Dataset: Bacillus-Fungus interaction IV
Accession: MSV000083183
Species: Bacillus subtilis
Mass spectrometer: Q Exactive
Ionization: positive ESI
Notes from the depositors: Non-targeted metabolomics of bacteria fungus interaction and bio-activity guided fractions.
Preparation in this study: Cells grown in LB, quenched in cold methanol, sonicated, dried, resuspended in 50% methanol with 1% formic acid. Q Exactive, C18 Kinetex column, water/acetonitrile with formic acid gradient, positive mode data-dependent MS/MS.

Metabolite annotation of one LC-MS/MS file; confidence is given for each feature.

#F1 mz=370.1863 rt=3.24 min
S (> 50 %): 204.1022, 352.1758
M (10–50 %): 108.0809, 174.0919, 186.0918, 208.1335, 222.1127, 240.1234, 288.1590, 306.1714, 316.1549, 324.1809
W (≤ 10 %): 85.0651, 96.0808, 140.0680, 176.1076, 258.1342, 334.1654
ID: Likely formula C18H27NO7 ([M+H]+, ion C18H28NO7+). Confidence 0.89.
Peak assignments: 85.0651 = C5H9O+ | 96.0808 = C6H10N+ | 108.0809 = C7H10N+ | 174.0919 = C11H12NO+ loss of C7H16O6 | 176.1076 = C11H14NO+ loss of C7H14O6 | 186.0918 = C12H12NO+ loss of C6H16O6 | 204.1022 = C12H14NO2+ loss of C6H14O5 | 208.1335 = C12H18NO2+ loss of C6H10O5 | 222.1127 = C12H16NO3+ loss of C6H12O4 | 240.1234 = C12H18NO4+ loss of C6H10O3 | 258.1342 = C12H20NO5+ loss of C6H8O2 | 288.1590 = C17H22NO3+ loss of CH6O4 | 306.1714 = C17H24NO4+ loss of CH2O2 + H2O | 316.1549 = C18H22NO4+ loss of 3 H2O | 324.1809 = C17H26NO5+ loss of CH2O2 | 334.1654 = C18H24NO5+ loss of 2 H2O | 352.1758 = C18H26NO6+ loss of H2O

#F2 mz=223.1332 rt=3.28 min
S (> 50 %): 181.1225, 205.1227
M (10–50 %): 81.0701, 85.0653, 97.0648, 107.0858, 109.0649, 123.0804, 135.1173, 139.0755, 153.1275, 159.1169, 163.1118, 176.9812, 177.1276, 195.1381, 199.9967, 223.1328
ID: Ion formula C13H19O3+; adduct and structure open. Confidence 1.00.
Peak assignments: 81.0701 = C6H9+ loss of C7H10O3 | 85.0653 = C5H9O+ loss of C8H10O2 | 97.0648 = C6H9O+ loss of C7H10O2 | 107.0858 = C8H11+ loss of C5H8O3 | 109.0649 = C7H9O+ loss of C6H10O2 | 123.0804 = C8H11O+ loss of C5H8O2 | 135.1173 = C10H15+ loss of C3H4O3 | 139.0755 = C8H11O2+ loss of C5H8O | 153.1275 = C10H17O+ loss of C3H2O2 | 159.1169 = C12H15+ loss of CH2O2 + H2O | 163.1118 = C11H15O+ loss of C2H4O2 | 177.1276 = C12H17O+ loss of CH2O2 | 181.1225 = C11H17O2+ loss of C2H2O | 195.1381 = C12H19O2+ loss of CO | 205.1227 = C13H17O2+ loss of H2O | 223.1328 = precursor

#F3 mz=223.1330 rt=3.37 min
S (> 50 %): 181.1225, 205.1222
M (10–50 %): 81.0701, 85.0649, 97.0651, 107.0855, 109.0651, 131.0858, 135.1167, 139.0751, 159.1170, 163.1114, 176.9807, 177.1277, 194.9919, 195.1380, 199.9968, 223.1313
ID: Ion formula C13H19O3+; adduct and structure open. Confidence 1.00.
Peak assignments: 81.0701 = C6H9+ loss of C7H10O3 | 85.0649 = C5H9O+ loss of C8H10O2 | 97.0651 = C6H9O+ loss of C7H10O2 | 107.0855 = C8H11+ loss of C5H8O3 | 109.0651 = C7H9O+ loss of C6H10O2 | 131.0858 = C10H11+ loss of C3H8O3 | 135.1167 = C10H15+ loss of C3H4O3 | 139.0751 = C8H11O2+ loss of C5H8O | 159.1170 = C12H15+ loss of CH2O2 + H2O | 163.1114 = C11H15O+ loss of C2H4O2 | 177.1277 = C12H17O+ loss of CH2O2 | 181.1225 = C11H17O2+ loss of C2H2O | 195.1380 = C12H19O2+ loss of CO | 205.1222 = C13H17O2+ loss of H2O | 223.1313 = precursor

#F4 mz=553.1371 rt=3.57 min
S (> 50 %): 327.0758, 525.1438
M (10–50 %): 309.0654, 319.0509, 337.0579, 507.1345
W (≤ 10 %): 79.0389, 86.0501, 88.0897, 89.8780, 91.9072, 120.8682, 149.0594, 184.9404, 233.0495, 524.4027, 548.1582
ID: Unassigned.

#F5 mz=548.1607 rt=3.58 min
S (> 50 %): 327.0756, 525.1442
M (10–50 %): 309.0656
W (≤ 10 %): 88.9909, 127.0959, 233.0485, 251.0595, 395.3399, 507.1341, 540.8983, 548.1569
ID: No annotation.

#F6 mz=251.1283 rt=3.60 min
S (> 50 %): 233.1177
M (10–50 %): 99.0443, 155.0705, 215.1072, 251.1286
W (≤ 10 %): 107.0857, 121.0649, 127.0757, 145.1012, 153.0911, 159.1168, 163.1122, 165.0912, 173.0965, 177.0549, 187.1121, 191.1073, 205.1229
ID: Level 3: C14H18O4 | [M+H]+ | Hydroxy-spiciferinone or isomer | CCC1(C)C(=O)C=C2C(C)=C(C)OCC2(O)C1=O.
Peak assignments: 99.0443 = C5H7O2+ loss of C9H12O2 | 107.0857 = C8H11+ loss of C6H8O4 | 127.0757 = C7H11O2+ loss of C7H8O2 | 145.1012 = C11H13+ loss of C3H6O4 | 153.0911 = C9H13O2+ loss of C5H6O2 | 155.0705 = C8H11O3+ loss of C6H8O | 159.1168 = C12H15+ loss of C2H4O4 | 163.1122 = C11H15O+ loss of C3H4O3 | 165.0912 = C10H13O2+ loss of C4H6O2 | 173.0965 = C12H13O+ loss of C2H6O3 | 177.0549 = C10H9O3+ loss of C4H10O | 187.1121 = C13H15O+ loss of CH2O2 + H2O | 191.1073 = C12H15O2+ loss of C2H4O2 | 205.1229 = C13H17O2+ loss of CH2O2 | 215.1072 = C14H15O2+ loss of 2 H2O | 233.1177 = C14H17O3+ loss of H2O | 251.1286 = precursor

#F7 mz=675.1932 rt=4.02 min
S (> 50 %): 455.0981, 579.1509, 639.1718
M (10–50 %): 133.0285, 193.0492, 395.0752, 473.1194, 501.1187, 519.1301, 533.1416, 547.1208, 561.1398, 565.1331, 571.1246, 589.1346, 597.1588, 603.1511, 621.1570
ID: Likely formula C32H34O16 ([M+H]+, ion C32H35O16+). Confidence 0.99.
Possible structures for C32H34O16 [M+H]+ (probability): COC(=O)C12Oc3ccc(-c4ccc5c(c4O)C(=O)C4(O)C(O)CC(C)C(O)C4(C(=O)OC)O5)c(O)c3C(=O)C1(O)C(O)CC(C)C2O, p=15% | COC(=O)C1(C(O)C(C)CC(=O)O)CC(=O)c2c(ccc(-c3ccc(O)c4c3OC(C(=O)OC)(C(O)C(C)CC(=O)O)CC4=O)c2O)O1, p=7% | COC(=O)C1(C(O)C(C)CC(=O)O)CC(=O)c2c(ccc(-c3ccc4c(c3O)C(=O)CC(C(=O)OC)(C(O)C(C)CC(=O)O)O4)c2O)O1, p=7% | none of these, p=71%
Peak assignments: 133.0285 = C8H5O2+ | 193.0492 = C10H9O4+ | 395.0752 = C21H15O8+ | 455.0981 = C23H19O10+ | 561.1398 = C30H25O11+ loss of C2H10O5 | 565.1331 = C29H25O12+ loss of C3H10O4 | 571.1246 = C31H23O11+ loss of CH12O5 | 579.1509 = C30H27O12+ loss of C2H8O4 | 589.1346 = C31H25O12+ loss of CH10O4 | 597.1588 = C30H29O13+ loss of C2H6O3 | 603.1511 = C32H27O12+ loss of H8O4 | 639.1718 = C32H31O14+ loss of 2 H2O

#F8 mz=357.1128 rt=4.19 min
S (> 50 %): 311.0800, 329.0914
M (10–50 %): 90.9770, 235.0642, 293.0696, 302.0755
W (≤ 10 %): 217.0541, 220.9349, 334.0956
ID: Not annotated.

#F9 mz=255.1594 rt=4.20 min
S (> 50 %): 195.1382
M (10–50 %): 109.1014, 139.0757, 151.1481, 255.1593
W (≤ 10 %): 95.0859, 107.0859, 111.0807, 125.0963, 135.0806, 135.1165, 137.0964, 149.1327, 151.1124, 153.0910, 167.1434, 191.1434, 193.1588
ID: Ion formula C14H23O4+; adduct and structure open. Confidence 0.99.
Peak assignments: 95.0859 = C7H11+ loss of C7H12O4 | 109.1014 = C8H13+ loss of C6H10O4 | 135.0806 = C9H11O+ loss of C5H12O3 | 137.0964 = C9H13O+ loss of C5H10O3 | 139.0757 = C8H11O2+ loss of C6H12O2 | 149.1327 = C11H17+ loss of C3H6O4 | 151.1481 = C11H19+ loss of C3H4O4 | 167.1434 = C11H19O+ loss of C3H4O3 | 195.1382 = C12H19O2+ loss of C2H4O2 | 255.1593 = precursor

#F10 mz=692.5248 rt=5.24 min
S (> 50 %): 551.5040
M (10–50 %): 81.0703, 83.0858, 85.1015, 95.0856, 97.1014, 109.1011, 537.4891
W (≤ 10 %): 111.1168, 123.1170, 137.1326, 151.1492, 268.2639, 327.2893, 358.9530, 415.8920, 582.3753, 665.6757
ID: [M+H]+ of PE 32:0, C37H74NO8P (rule-based lipid annotation). Only the total of carbons and double bonds is known.
Peak assignments: 81.0703 = C6H9+ | 83.0858 = C6H11+ | 85.1015 = C6H13+ | 95.0856 = C7H11+ | 97.1014 = C7H13+ | 109.1011 = C8H13+ | 111.1168 = C8H15+ | 123.1170 = C9H15+ | 137.1326 = C10H17+ | 268.2639 = C17H34NO+ | 327.2893 = C20H39O3+ | 537.4891 = C34H65O4+ loss of C3H10NO4P | 551.5040 = C35H67O4+ loss of C2H8NO4P

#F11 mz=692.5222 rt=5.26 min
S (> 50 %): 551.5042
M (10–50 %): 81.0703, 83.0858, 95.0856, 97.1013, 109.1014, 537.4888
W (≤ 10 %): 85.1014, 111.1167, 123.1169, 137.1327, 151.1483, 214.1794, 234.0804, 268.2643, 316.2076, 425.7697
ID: Fragments are those of a phosphatidylethanolamine. Mass fits PE 32:0, C37H74NO8P, as [M+H]+. Only the total of carbons and double bonds is known.
Peak assignments: 81.0703 = C6H9+ | 83.0858 = C6H11+ | 85.1014 = C6H13+ | 95.0856 = C7H11+ | 97.1013 = C7H13+ | 109.1014 = C8H13+ | 111.1167 = C8H15+ | 123.1169 = C9H15+ | 137.1327 = C10H17+ | 537.4888 = C34H65O4+ loss of C3H10NO4P | 551.5042 = C35H67O4+ loss of C2H8NO4P

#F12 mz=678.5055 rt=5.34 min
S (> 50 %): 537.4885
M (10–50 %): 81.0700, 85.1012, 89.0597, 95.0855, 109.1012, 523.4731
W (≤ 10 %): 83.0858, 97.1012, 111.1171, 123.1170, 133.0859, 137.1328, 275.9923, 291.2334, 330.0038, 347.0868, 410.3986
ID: Fragments are those of a phosphatidylethanolamine. Mass fits PE 31:0, C36H72NO8P, as [M+H]+. Sum composition; the individual chains are not resolved.
Peak assignments: 81.0700 = C6H9+ | 83.0858 = C6H11+ | 85.1012 = C6H13+ | 95.0855 = C7H11+ | 97.1012 = C7H13+ | 109.1012 = C8H13+ | 111.1171 = C8H15+ | 123.1170 = C9H15+ | 137.1328 = C10H17+ | 291.2334 = C19H31O2+ | 523.4731 = C33H63O4+ loss of C3H10NO4P | 537.4885 = C34H65O4+ loss of C2H8NO4P

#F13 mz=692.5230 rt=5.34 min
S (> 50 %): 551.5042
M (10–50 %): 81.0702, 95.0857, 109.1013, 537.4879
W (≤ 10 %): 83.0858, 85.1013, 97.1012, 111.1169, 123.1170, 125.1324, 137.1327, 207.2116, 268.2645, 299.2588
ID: [M+H]+ of PE 32:0, C37H74NO8P (rule-based lipid annotation).
Peak assignments: 81.0702 = C6H9+ | 83.0858 = C6H11+ | 85.1013 = C6H13+ | 95.0857 = C7H11+ | 97.1012 = C7H13+ | 109.1013 = C8H13+ | 111.1169 = C8H15+ | 123.1170 = C9H15+ | 137.1327 = C10H17+ | 537.4879 = C34H65O4+ loss of C3H10NO4P | 551.5042 = C35H67O4+ loss of C2H8NO4P

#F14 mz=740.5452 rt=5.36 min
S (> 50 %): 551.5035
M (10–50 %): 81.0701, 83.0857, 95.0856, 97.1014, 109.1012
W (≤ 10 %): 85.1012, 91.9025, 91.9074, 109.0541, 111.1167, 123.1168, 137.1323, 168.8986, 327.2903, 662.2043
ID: phosphatidylglycerol (or its isomer BMP); PG 32:0; C38H75O10P; [M+NH4]+. Only the total of carbons and double bonds is known.
Peak assignments: 81.0701 = C6H9+ | 83.0857 = C6H11+ | 85.1012 = C6H13+ | 95.0856 = C7H11+ | 97.1014 = C7H13+ | 109.1012 = C8H13+ | 111.1167 = C8H15+ | 123.1168 = C9H15+ | 137.1323 = C10H17+ | 327.2903 = C20H39O3+ | 551.5035 = C35H67O4+ loss of C3H12NO6P

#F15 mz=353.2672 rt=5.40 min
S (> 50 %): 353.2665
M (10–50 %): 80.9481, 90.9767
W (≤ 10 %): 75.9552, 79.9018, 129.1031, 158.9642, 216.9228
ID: Unknown.

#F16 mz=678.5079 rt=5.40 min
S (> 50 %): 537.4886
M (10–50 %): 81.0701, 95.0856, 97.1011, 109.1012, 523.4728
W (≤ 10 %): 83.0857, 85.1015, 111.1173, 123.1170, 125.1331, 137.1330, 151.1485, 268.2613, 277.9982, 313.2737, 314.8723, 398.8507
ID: [M+H]+ of PE 31:0, C36H72NO8P (rule-based lipid annotation). Only the total of carbons and double bonds is known.
Peak assignments: 81.0701 = C6H9+ | 83.0857 = C6H11+ | 85.1015 = C6H13+ | 95.0856 = C7H11+ | 97.1011 = C7H13+ | 109.1012 = C8H13+ | 123.1170 = C9H15+ | 137.1330 = C10H17+ | 523.4728 = C33H63O4+ loss of C3H10NO4P | 537.4886 = C34H65O4+ loss of C2H8NO4P

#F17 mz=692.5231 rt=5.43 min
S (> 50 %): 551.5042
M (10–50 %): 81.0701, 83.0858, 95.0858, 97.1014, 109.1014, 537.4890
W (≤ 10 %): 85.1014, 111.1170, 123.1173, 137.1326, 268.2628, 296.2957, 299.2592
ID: Level 3: PE 32:0 | C37H74NO8P | [M+H]+.
Peak assignments: 81.0701 = C6H9+ | 83.0858 = C6H11+ | 85.1014 = C6H13+ | 95.0858 = C7H11+ | 97.1014 = C7H13+ | 109.1014 = C8H13+ | 111.1170 = C8H15+ | 123.1173 = C9H15+ | 137.1326 = C10H17+ | 537.4890 = C34H65O4+ loss of C3H10NO4P | 551.5042 = C35H67O4+ loss of C2H8NO4P

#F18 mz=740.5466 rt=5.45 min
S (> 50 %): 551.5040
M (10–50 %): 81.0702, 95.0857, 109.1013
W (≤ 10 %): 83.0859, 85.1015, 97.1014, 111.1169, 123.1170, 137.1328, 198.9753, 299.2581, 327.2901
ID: PG 32:0, C38H75O10P, [M+NH4]+; phosphatidylglycerol (or its isomer BMP) by its class-specific fragments.
Peak assignments: 81.0702 = C6H9+ | 83.0859 = C6H11+ | 85.1015 = C6H13+ | 95.0857 = C7H11+ | 97.1014 = C7H13+ | 109.1013 = C8H13+ | 123.1170 = C9H15+ | 299.2581 = C18H35O3+ | 551.5040 = C35H67O4+ loss of C3H12NO6P

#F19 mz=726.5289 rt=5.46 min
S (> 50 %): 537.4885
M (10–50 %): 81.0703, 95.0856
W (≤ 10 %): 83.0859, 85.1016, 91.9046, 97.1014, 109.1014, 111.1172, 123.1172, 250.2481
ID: PG 31:0, C37H73O10P, [M+NH4]+; phosphatidylglycerol (or its isomer BMP) by its class-specific fragments.
Peak assignments: 81.0703 = C6H9+ | 83.0859 = C6H11+ | 85.1016 = C6H13+ | 95.0856 = C7H11+ | 97.1014 = C7H13+ | 109.1014 = C8H13+ | 111.1172 = C8H15+ | 123.1172 = C9H15+ | 537.4885 = C34H65O4+ loss of C3H12NO6P

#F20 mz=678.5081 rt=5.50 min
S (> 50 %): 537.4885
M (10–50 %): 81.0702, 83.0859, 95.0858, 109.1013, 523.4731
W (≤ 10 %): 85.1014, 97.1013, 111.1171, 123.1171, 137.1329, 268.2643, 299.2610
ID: Fragments are those of a phosphatidylethanolamine. Mass fits PE 31:0, C36H72NO8P, as [M+H]+. Sum composition; the individual chains are not resolved.
Peak assignments: 81.0702 = C6H9+ | 83.0859 = C6H11+ | 85.1014 = C6H13+ | 95.0858 = C7H11+ | 97.1013 = C7H13+ | 109.1013 = C8H13+ | 111.1171 = C8H15+ | 123.1171 = C9H15+ | 268.2643 = C17H34NO+ | 523.4731 = C33H63O4+ loss of C3H10NO4P | 537.4885 = C34H65O4+ loss of C2H8NO4P

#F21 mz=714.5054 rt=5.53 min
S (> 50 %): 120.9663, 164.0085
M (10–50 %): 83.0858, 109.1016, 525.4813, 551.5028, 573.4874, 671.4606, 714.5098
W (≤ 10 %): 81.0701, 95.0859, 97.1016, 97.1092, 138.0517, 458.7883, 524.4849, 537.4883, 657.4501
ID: Likely formula C37H74NO8P ([M+Na]+, ion C37H74NNaO8P+). Confidence 0.96.
Peak assignments: 81.0701 = C6H9+ | 83.0858 = C6H11+ | 95.0859 = C7H11+ | 97.1016 = C7H13+ | 109.1016 = C8H13+ | 138.0517 = C5H9NNaO2+ | 164.0085 = C2H8NNaO4P+ | 524.4849 = C36H62NO+ loss of CH12NaO7P | 537.4883 = C34H65O4+ loss of C3H9NNaO4P | 573.4874 = C35H66NaO4+ loss of C2H8NO4P | 671.4606 = C35H69NaO8P+ loss of C2H5N | 714.5098 = precursor

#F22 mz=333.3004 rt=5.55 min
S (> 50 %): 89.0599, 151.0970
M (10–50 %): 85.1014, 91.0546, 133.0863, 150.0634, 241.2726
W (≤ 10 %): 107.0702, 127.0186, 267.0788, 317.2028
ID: Ion formula C19H41O4+; adduct and structure open. Confidence 1.00.
Peak assignments: 85.1014 = C6H13+ | 91.0546 = C7H7+ | 107.0702 = C4H11O3+ | 151.0970 = C6H15O4+ loss of C13H26

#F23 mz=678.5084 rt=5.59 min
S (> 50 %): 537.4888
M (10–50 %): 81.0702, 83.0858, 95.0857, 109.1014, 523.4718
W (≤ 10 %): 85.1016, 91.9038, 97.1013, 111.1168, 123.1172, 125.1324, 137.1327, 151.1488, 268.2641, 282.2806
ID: Lipid: PE 31:0 (C36H72NO8P, [M+H]+).
Peak assignments: 81.0702 = C6H9+ | 83.0858 = C6H11+ | 85.1016 = C6H13+ | 95.0857 = C7H11+ | 97.1013 = C7H13+ | 109.1014 = C8H13+ | 111.1168 = C8H15+ | 123.1172 = C9H15+ | 137.1327 = C10H17+ | 523.4718 = C33H63O4+ loss of C3H10NO4P | 537.4888 = C34H65O4+ loss of C2H8NO4P

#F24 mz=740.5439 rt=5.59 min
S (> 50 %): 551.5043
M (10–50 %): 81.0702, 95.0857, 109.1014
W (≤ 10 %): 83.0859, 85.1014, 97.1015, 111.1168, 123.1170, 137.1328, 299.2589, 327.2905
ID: Fragments are those of a phosphatidylglycerol (or its isomer BMP). Mass fits PG 32:0, C38H75O10P, as [M+NH4]+.
Peak assignments: 81.0702 = C6H9+ | 83.0859 = C6H11+ | 85.1014 = C6H13+ | 95.0857 = C7H11+ | 97.1015 = C7H13+ | 109.1014 = C8H13+ | 123.1170 = C9H15+ | 299.2589 = C18H35O3+ | 551.5043 = C35H67O4+ loss of C3H12NO6P

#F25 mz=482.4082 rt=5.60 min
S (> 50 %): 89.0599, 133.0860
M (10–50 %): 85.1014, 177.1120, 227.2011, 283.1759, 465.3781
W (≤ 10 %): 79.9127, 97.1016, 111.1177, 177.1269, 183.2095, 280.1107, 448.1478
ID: Likely formula C25H52O7 ([M+NH4]+, ion C25H56NO7+). Confidence 0.96.
Possible structures for C25H52O7 [M+NH4]+ (probability): CCCCCCCCCCCCCOCCOCCOCCOCCOCCOCCO, p=30% | CC(C)CCCCCCCCCCOCCOCCOCCOCCOCCOCCO, p=9% | none of these, p=61%
Peak assignments: 85.1014 = C6H13+ | 97.1016 = C7H13+ | 111.1177 = C8H15+ | 177.1269 = C12H17O+ | 227.2011 = C14H27O2+ | 283.1759 = C12H27O7+ loss of C13H29N | 465.3781 = C25H53O7+ loss of NH3

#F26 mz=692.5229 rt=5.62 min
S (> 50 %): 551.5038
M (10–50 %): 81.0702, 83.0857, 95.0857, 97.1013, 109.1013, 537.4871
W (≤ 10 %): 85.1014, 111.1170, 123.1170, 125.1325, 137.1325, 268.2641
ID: [M+H]+ of PE 32:0, C37H74NO8P (rule-based lipid annotation). Sum composition; the individual chains are not resolved.
Peak assignments: 81.0702 = C6H9+ | 83.0857 = C6H11+ | 85.1014 = C6H13+ | 95.0857 = C7H11+ | 97.1013 = C7H13+ | 109.1013 = C8H13+ | 111.1170 = C8H15+ | 123.1170 = C9H15+ | 137.1325 = C10H17+ | 268.2641 = C17H34NO+ | 537.4871 = C34H65O4+ loss of C3H10NO4P | 551.5038 = C35H67O4+ loss of C2H8NO4P

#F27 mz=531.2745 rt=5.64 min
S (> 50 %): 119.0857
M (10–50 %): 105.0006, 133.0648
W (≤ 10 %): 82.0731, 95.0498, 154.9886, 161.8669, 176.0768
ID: Unknown.

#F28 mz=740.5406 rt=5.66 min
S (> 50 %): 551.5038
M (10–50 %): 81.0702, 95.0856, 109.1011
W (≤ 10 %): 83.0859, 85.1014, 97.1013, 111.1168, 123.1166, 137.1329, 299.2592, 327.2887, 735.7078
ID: PG 32:0, C38H75O10P, [M+NH4]+; phosphatidylglycerol (or its isomer BMP) by its class-specific fragments.
Peak assignments: 81.0702 = C6H9+ | 83.0859 = C6H11+ | 85.1014 = C6H13+ | 95.0856 = C7H11+ | 97.1013 = C7H13+ | 109.1011 = C8H13+ | 111.1168 = C8H15+ | 123.1166 = C9H15+ | 299.2592 = C18H35O3+ | 551.5038 = C35H67O4+ loss of C3H12NO6P

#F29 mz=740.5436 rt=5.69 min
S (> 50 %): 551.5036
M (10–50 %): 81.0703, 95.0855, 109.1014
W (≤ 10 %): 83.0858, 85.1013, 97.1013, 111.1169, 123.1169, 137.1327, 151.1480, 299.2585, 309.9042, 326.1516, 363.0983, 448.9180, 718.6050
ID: phosphatidylglycerol (or its isomer BMP); PG 32:0; C38H75O10P; [M+NH4]+.
Peak assignments: 81.0703 = C6H9+ | 83.0858 = C6H11+ | 85.1013 = C6H13+ | 95.0855 = C7H11+ | 97.1013 = C7H13+ | 109.1014 = C8H13+ | 111.1169 = C8H15+ | 123.1169 = C9H15+ | 299.2585 = C18H35O3+ | 551.5036 = C35H67O4+ loss of C3H12NO6P
